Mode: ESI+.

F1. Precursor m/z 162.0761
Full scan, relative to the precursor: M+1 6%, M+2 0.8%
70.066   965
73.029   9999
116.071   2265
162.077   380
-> Composition C6H12NO4+; not identified further. Estimated probability 0.99. Eluted at 11.6 min. CE 35.
Annotated peaks: m/z 70.066 C4H8N+; m/z 73.029 C3H5O2+; m/z 116.071 C5H10NO2+; m/z 162.077 C6H12NO4+ precursor

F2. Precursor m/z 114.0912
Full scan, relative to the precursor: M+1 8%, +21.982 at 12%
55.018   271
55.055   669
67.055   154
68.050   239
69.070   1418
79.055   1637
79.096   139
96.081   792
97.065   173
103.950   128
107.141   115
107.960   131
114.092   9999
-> Composition C6H12NO+; not identified further. Estimated probability 1.00. Eluted at 11.6 min. CE 35.
Annotated peaks: m/z 55.018 C3H3O+; m/z 55.055 C4H7+; m/z 67.055 C5H7+; m/z 68.050 C4H6N+; m/z 69.070 C5H9+; m/z 79.055 C6H7+; m/z 96.081 C6H10N+; m/z 97.065 C6H9O+; m/z 114.092 C6H12NO+ precursor

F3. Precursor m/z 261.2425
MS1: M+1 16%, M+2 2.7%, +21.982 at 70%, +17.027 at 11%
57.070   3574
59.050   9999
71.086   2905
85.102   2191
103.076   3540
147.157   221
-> Ion C15H33O3+, likely [M+H]+ of C15H32O3; structure open. Likely class: Organooxygen compounds. Estimated probability 0.96. Eluted at 11.6 min. CE 35.
Annotated peaks: m/z 57.070 C4H9+; m/z 59.050 C3H7O+; m/z 71.086 C5H11+; m/z 85.102 C6H13+; m/z 103.076 C5H11O2+
Structure candidates for C15H32O3 [M+H]+, most likely first: 1-[2-(2-methoxyethoxy)ethoxy]decane, CCCCCCCCCCOCCOCCOC: 45%; none of these: 55%

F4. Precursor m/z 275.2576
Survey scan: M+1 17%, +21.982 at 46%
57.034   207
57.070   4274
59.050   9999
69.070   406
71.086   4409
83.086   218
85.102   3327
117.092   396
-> Ion C16H35O3+, likely [M+H]+ of C16H34O3; structure open. Estimated probability 0.99. Eluted at 11.5 min. CE 35.
Annotated peaks: m/z 57.070 C4H9+; m/z 59.050 C3H7O+; m/z 69.070 C5H9+; m/z 71.086 C5H11+; m/z 85.102 C6H13+
Structure candidates for C16H34O3 [M+H]+, most likely first: 1-(1-decoxypropan-2-yloxy)propan-2-ol, CCCCCCCCCCOCC(C)OCC(C)O: 11%; CC(C)CCCC(C)CCOCC(C)OCC(C)O (in silico): 8%; none of these: 81%

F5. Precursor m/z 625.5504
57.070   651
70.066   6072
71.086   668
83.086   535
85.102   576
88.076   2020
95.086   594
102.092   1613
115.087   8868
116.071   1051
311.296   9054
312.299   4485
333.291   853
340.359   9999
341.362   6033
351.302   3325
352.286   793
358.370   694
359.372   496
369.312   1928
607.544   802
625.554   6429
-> Ion C37H73N2O5+, likely [M+H]+ of C37H72N2O5; structure open. Likely class: Carboxylic acids and derivatives. Estimated probability 1.00. Eluted at 11.5 min. CE 35.
Annotated peaks: m/z 57.070 C4H9+; m/z 70.066 C4H8N+; m/z 71.086 C5H11+; m/z 83.086 C6H11+; m/z 85.102 C6H13+; m/z 88.076 C4H10NO+; m/z 95.086 C7H11+; m/z 102.092 C5H12NO+; m/z 115.087 C5H11N2O+; m/z 116.071 C5H10NO2+; m/z 311.296 C20H39O2+; m/z 333.291 C21H37N2O+; m/z 340.359 C22H46NO+; m/z 351.302 C21H39N2O2+; m/z 352.286 C21H38NO3+; m/z 358.370 C22H48NO2+; m/z 369.312 C21H41N2O3+; m/z 607.544 C37H71N2O4+; m/z 625.554 C37H73N2O5+ precursor
Structure candidates for C37H72N2O5 [M+H]+, most likely first: CCCCCCCCCCCCCCCC(=O)OC(CCCCCCCCCCCCC)CC(=O)NC(CCCN)C(=O)O: 48%; CCCCCCCCCCCCCCCC(=O)OC(CCCCCCCC)CCCCCCC(=O)NC(CCCN)C(=O)O: 10%; none of these: 42%

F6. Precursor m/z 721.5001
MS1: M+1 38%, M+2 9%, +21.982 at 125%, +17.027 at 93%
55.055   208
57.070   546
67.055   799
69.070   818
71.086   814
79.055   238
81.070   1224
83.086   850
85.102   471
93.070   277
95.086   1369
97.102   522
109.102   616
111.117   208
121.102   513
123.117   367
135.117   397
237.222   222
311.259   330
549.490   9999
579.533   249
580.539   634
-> Ion C38H74O10P+, likely [M+H]+ of C38H73O10P; structure open. Likely class: Glycerophospholipids. Estimated probability 0.97. Eluted at 11.5 min. CE 35.
Annotated peaks: m/z 57.070 C4H9+; m/z 67.055 C5H7+; m/z 69.070 C5H9+; m/z 71.086 C5H11+; m/z 81.070 C6H9+; m/z 83.086 C6H11+; m/z 85.102 C6H13+; m/z 95.086 C7H11+; m/z 97.102 C7H13+; m/z 109.102 C8H13+; m/z 121.102 C9H13+; m/z 549.490 C35H65O4+

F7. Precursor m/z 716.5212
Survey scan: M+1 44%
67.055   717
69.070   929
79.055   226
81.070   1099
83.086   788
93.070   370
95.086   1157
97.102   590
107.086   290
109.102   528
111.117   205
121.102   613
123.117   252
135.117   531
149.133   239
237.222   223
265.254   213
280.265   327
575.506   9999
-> PE 34:2, C39H74NO8P, [M+H]+; phosphatidylethanolamine by its class-specific fragments. Eluted at 11.5 min. CE 35.
Annotated peaks: m/z 67.055 C5H7+; m/z 69.070 C5H9+; m/z 81.070 C6H9+; m/z 83.086 C6H11+; m/z 95.086 C7H11+; m/z 97.102 C7H13+; m/z 109.102 C8H13+; m/z 121.102 C9H13+; m/z 135.117 C10H15+; m/z 575.506 C37H67O4+

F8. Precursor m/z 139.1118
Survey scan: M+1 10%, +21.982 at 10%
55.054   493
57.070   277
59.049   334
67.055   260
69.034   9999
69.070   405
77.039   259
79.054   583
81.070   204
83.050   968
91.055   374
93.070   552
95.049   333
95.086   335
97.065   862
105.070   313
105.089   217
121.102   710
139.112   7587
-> C9H14O, seen as [M+H]+. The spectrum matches Isophorone, CC1=CC(=O)CC(C)(C)C1 (MSI level 2). Compound class: Organic oxygen compounds / Organooxygen compounds. Eluted at 11.6 min. CE 35.
Annotated peaks: m/z 67.055 C5H7+; m/z 69.034 C4H5O+; m/z 77.039 C6H5+; m/z 79.054 C6H7+; m/z 81.070 C6H9+; m/z 83.050 C5H7O+; m/z 91.055 C7H7+; m/z 93.070 C7H9+; m/z 95.086 C7H11+; m/z 97.065 C6H9O+; m/z 105.070 C8H9+; m/z 121.102 C9H13+; m/z 139.112 C9H15O+ precursor

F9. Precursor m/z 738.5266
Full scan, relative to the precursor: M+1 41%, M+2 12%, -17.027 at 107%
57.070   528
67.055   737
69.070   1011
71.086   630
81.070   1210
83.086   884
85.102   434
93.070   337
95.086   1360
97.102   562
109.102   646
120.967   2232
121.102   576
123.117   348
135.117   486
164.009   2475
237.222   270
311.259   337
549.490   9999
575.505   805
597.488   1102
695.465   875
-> Fragments are those of a phosphatidylglycerol (or its isomer BMP). Mass fits PG 32:1, C38H73O10P, as [M+NH4]+. Eluted at 11.5 min. CE 35.
Annotated peaks: m/z 57.070 C4H9+; m/z 67.055 C5H7+; m/z 69.070 C5H9+; m/z 71.086 C5H11+; m/z 81.070 C6H9+; m/z 83.086 C6H11+; m/z 85.102 C6H13+; m/z 95.086 C7H11+; m/z 97.102 C7H13+; m/z 109.102 C8H13+; m/z 121.102 C9H13+; m/z 135.117 C10H15+; m/z 549.490 C35H65O4+; m/z 575.505 C37H67O4+; m/z 597.488 C32H70O7P+

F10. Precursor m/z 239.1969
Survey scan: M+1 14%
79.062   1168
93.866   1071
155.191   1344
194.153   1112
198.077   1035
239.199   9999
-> No confident match or formula. Eluted at 11.5 min. CE 35.

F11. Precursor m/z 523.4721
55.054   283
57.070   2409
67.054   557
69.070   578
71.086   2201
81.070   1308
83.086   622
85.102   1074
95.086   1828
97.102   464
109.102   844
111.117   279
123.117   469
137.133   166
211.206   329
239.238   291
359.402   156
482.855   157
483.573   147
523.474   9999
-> Ion C33H63O4+, likely [M+H-H2O]+ of C33H64O5; structure open. Likely class: Glycerolipids. Estimated probability 0.94. Eluted at 11.5 min. CE 35.
Annotated peaks: m/z 55.054 C4H7+; m/z 57.070 C4H9+; m/z 67.054 C5H7+; m/z 69.070 C5H9+; m/z 71.086 C5H11+; m/z 81.070 C6H9+; m/z 83.086 C6H11+; m/z 85.102 C6H13+; m/z 95.086 C7H11+; m/z 97.102 C7H13+; m/z 109.102 C8H13+; m/z 111.117 C8H15+; m/z 123.117 C9H15+; m/z 137.133 C10H17+; m/z 211.206 C14H27O+; m/z 239.238 C16H31O+; m/z 523.474 C33H63O4+ precursor

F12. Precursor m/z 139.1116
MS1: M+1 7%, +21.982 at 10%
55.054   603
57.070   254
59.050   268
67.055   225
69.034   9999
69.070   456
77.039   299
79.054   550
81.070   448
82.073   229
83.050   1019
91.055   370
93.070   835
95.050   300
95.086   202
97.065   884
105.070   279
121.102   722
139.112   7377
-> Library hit: Isophorone; C9H14O; [M+H]+; CC1=CC(=O)CC(C)(C)C1. Compound class: Organooxygen compounds. Eluted at 11.5 min. CE 35.
Annotated peaks: m/z 67.055 C5H7+; m/z 69.034 C4H5O+; m/z 77.039 C6H5+; m/z 79.054 C6H7+; m/z 81.070 C6H9+; m/z 83.050 C5H7O+; m/z 91.055 C7H7+; m/z 93.070 C7H9+; m/z 95.086 C7H11+; m/z 97.065 C6H9O+; m/z 105.070 C8H9+; m/z 121.102 C9H13+; m/z 139.112 C9H15O+ precursor

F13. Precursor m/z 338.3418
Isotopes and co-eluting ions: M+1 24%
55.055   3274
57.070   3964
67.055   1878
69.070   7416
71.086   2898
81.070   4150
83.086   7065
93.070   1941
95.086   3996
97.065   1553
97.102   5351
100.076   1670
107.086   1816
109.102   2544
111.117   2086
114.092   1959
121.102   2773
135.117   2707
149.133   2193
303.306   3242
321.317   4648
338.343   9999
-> Composition C22H44NO+; not identified further. Likely class: Fatty Acyls. Estimated probability 1.00. Eluted at 11.5 min. CE 35.
Annotated peaks: m/z 55.055 C4H7+; m/z 57.070 C4H9+; m/z 67.055 C5H7+; m/z 69.070 C5H9+; m/z 71.086 C5H11+; m/z 81.070 C6H9+; m/z 83.086 C6H11+; m/z 93.070 C7H9+; m/z 95.086 C7H11+; m/z 97.065 C6H9O+; m/z 97.102 C7H13+; m/z 100.076 C5H10NO+; m/z 107.086 C8H11+; m/z 109.102 C8H13+; m/z 111.117 C8H15+; m/z 114.092 C6H12NO+; m/z 121.102 C9H13+; m/z 135.117 C10H15+; m/z 149.133 C11H17+; m/z 303.306 C22H39+; m/z 321.317 C22H41O+; m/z 338.343 C22H44NO+ precursor

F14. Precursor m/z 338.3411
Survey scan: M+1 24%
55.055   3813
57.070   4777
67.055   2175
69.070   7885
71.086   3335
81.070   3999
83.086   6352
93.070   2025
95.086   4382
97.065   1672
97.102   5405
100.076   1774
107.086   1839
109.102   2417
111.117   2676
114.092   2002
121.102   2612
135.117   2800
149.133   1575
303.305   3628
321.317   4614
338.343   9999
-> [M+H]+ of FA 22:1 amide, C22H43NO; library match, given at the level the spectrum supports. Class: fatty acid amide. Eluted at 11.6 min. CE 35.
Annotated peaks: m/z 55.055 C4H7+; m/z 57.070 C4H9+; m/z 67.055 C5H7+; m/z 69.070 C5H9+; m/z 71.086 C5H11+; m/z 81.070 C6H9+; m/z 83.086 C6H11+; m/z 93.070 C7H9+; m/z 95.086 C7H11+; m/z 97.065 C6H9O+; m/z 97.102 C7H13+; m/z 100.076 C5H10NO+; m/z 107.086 C8H11+; m/z 109.102 C8H13+; m/z 111.117 C8H15+; m/z 114.092 C6H12NO+; m/z 121.102 C9H13+; m/z 135.117 C10H15+; m/z 149.133 C11H17+; m/z 303.305 C22H39+; m/z 321.317 C22H41O+; m/z 338.343 C22H44NO+ precursor

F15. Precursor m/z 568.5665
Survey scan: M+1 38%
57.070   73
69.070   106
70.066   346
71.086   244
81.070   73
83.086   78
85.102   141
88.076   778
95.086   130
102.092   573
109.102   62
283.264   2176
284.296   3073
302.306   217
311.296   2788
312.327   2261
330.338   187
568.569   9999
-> Composition C36H74NO3+; not identified further. Likely class: Fatty Acyls. Estimated probability 0.99. Eluted at 11.6 min. CE 35.
Annotated peaks: m/z 71.086 C5H11+; m/z 85.102 C6H13+; m/z 95.086 C7H11+; m/z 283.264 C18H35O2+; m/z 284.296 C18H38NO+; m/z 302.306 C18H40NO2+; m/z 311.296 C20H39O2+; m/z 312.327 C20H42NO+; m/z 330.338 C20H44NO2+; m/z 568.569 C36H74NO3+ precursor

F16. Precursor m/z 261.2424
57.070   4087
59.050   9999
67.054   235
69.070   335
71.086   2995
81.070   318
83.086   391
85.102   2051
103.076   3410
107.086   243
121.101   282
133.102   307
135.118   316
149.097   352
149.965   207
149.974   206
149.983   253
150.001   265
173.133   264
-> Ion C15H33O3+, likely [M+H]+ of C15H32O3; structure open. Likely class: Organooxygen compounds. Estimated probability 0.95. Eluted at 11.5 min. CE 35.
Annotated peaks: m/z 57.070 C4H9+; m/z 59.050 C3H7O+; m/z 71.086 C5H11+; m/z 85.102 C6H13+; m/z 103.076 C5H11O2+
Structure candidates for C15H32O3 [M+H]+, most likely first: 1-[2-(2-methoxyethoxy)ethoxy]decane, CCCCCCCCCCOCCOCCOC: 45%; none of these: 55%

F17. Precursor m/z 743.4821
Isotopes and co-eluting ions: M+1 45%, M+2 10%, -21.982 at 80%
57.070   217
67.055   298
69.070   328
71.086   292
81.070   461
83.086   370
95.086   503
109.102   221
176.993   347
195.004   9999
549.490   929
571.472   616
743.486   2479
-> Ion C38H73NaO10P+, likely [M+Na]+ of C38H73O10P; structure open. Likely class: Glycerophospholipids. Estimated probability 0.99. Eluted at 11.5 min. CE 35.
Annotated peaks: m/z 81.070 C6H9+; m/z 95.086 C7H11+; m/z 195.004 C3H9NaO6P+; m/z 571.472 C35H64NaO4+; m/z 743.486 C38H73NaO10P+ precursor

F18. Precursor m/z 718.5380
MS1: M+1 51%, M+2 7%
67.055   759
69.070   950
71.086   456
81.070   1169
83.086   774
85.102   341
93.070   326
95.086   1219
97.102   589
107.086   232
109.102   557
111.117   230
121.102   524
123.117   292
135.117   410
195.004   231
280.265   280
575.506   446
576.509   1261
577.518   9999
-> Fragments are those of a phosphatidylethanolamine. Mass fits PE 34:1, C39H76NO8P, as [M+H]+. Eluted at 11.5 min. CE 35.
Annotated peaks: m/z 67.055 C5H7+; m/z 69.070 C5H9+; m/z 71.086 C5H11+; m/z 81.070 C6H9+; m/z 83.086 C6H11+; m/z 95.086 C7H11+; m/z 97.102 C7H13+; m/z 109.102 C8H13+; m/z 121.102 C9H13+; m/z 135.117 C10H15+; m/z 575.506 C37H67O4+

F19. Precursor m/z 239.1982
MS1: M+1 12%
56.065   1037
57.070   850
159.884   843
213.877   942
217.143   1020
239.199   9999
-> No annotation. Eluted at 11.6 min. CE 35.

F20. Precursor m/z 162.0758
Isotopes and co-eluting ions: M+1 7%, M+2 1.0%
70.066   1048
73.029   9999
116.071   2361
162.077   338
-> Composition C6H12NO4+; not identified further. Estimated probability 0.99. Eluted at 11.5 min. CE 35.
Annotated peaks: m/z 70.066 C4H8N+; m/z 73.029 C3H5O2+; m/z 116.071 C5H10NO2+; m/z 162.077 C6H12NO4+ precursor

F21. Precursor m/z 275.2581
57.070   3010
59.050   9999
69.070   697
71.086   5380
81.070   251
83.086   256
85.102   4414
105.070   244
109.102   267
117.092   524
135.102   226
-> Ion C16H35O3+, likely [M+H]+ of C16H34O3; structure open. Estimated probability 0.98. Eluted at 11.5 min. CE 35.
Annotated peaks: m/z 57.070 C4H9+; m/z 59.050 C3H7O+; m/z 69.070 C5H9+; m/z 71.086 C5H11+; m/z 85.102 C6H13+; m/z 117.092 C6H13O2+
Structure candidates for C16H34O3 [M+H]+, most likely first: 1-(1-decoxypropan-2-yloxy)propan-2-ol, CCCCCCCCCCOCC(C)OCC(C)O: 11%; CC(C)CCCC(C)CCOCC(C)OCC(C)O (in silico): 8%; none of these: 81%

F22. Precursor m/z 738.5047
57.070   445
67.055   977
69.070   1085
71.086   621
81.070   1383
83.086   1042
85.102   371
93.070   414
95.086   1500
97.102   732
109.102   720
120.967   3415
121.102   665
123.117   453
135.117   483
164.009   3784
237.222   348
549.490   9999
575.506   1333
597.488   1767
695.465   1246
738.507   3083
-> Ion C39H74NNaO8P+, likely [M+Na]+ of C39H74NO8P; structure open. Likely class: Glycerophospholipids. Estimated probability 0.92. Eluted at 11.6 min. CE 35.
Annotated peaks: m/z 57.070 C4H9+; m/z 67.055 C5H7+; m/z 69.070 C5H9+; m/z 71.086 C5H11+; m/z 81.070 C6H9+; m/z 83.086 C6H11+; m/z 93.070 C7H9+; m/z 95.086 C7H11+; m/z 97.102 C7H13+; m/z 109.102 C8H13+; m/z 121.102 C9H13+; m/z 123.117 C9H15+; m/z 135.117 C10H15+; m/z 164.009 C2H8NNaO4P+; m/z 549.490 C35H65O4+; m/z 575.506 C37H67O4+; m/z 597.488 C37H66NaO4+; m/z 695.465 C37H69NaO8P+; m/z 738.507 C39H74NNaO8P+ precursor

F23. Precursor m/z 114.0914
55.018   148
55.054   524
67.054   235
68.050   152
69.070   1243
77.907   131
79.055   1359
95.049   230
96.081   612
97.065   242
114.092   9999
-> Composition C6H12NO+; not identified further. Estimated probability 1.00. Eluted at 11.5 min. CE 35.
Annotated peaks: m/z 55.018 C3H3O+; m/z 55.054 C4H7+; m/z 67.054 C5H7+; m/z 68.050 C4H6N+; m/z 69.070 C5H9+; m/z 79.055 C6H7+; m/z 96.081 C6H10N+; m/z 97.065 C6H9O+; m/z 114.092 C6H12NO+ precursor

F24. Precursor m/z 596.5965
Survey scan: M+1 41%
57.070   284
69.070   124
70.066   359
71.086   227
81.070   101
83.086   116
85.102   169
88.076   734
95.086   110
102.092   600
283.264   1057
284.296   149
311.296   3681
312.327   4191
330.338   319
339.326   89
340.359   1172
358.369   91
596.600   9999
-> Composition C38H78NO3+; not identified further. Likely class: Fatty Acyls. Estimated probability 1.00. Eluted at 11.5 min. CE 35.
Annotated peaks: m/z 57.070 C4H9+; m/z 71.086 C5H11+; m/z 85.102 C6H13+; m/z 283.264 C18H35O2+; m/z 311.296 C20H39O2+; m/z 312.327 C20H42NO+; m/z 330.338 C20H44NO2+; m/z 340.359 C22H46NO+; m/z 596.600 C38H78NO3+ precursor

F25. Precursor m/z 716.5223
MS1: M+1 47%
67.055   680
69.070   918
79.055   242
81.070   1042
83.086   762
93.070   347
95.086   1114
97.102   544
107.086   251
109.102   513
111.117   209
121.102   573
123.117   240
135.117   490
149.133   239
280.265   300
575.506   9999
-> [M+H]+ of PE 34:2, C39H74NO8P (rule-based lipid annotation). Only the total of carbons and double bonds is known. Eluted at 11.5 min. CE 35.
Annotated peaks: m/z 67.055 C5H7+; m/z 69.070 C5H9+; m/z 81.070 C6H9+; m/z 83.086 C6H11+; m/z 95.086 C7H11+; m/z 97.102 C7H13+; m/z 109.102 C8H13+; m/z 121.102 C9H13+; m/z 135.117 C10H15+; m/z 575.506 C37H67O4+

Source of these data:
Organism or sample type: Vibrio cholerae
Acquired on: Thermo Fusion Orbitrap
Sample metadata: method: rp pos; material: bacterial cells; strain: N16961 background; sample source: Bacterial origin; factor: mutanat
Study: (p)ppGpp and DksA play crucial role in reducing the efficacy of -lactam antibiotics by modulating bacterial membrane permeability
